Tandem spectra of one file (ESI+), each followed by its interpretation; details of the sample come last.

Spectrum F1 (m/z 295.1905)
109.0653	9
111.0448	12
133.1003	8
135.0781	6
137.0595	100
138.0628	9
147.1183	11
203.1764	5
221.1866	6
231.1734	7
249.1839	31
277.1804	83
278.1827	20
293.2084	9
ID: Likely formula C17H26O4 ([M+H]+, ion C17H27O4+). Estimated probability 0.93. tR 258 s.
Annotated peaks: 109.0653 C7H9O+; 111.0448 C6H7O2+; 133.1003 C10H13+; 137.0595 C8H9O2+; 231.1734 C16H23O+; 249.1839 C16H25O2+; 277.1804 C17H25O3+

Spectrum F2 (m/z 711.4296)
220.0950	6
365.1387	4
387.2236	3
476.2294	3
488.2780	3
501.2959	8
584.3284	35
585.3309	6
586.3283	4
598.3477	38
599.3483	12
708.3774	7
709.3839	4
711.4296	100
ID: Likely formula C37H60N4O8 ([M+Na]+, ion C37H60N4NaO8+). Estimated probability 0.96. tR 352 s.
Annotated peaks: 220.0950 C10H15NNaO3+; 476.2294 C25H34NO8+; 584.3284 C30H47N3NaO7+; 711.4296 C37H60N4NaO8+ (precursor)

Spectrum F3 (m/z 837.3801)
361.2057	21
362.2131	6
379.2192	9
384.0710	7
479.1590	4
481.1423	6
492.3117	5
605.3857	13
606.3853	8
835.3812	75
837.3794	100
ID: Unknown. tR 358 s.

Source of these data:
Sample origin: Cyanobacteria
Instrument: maXis
Study: Cyanobacteria Plate 32 33 34
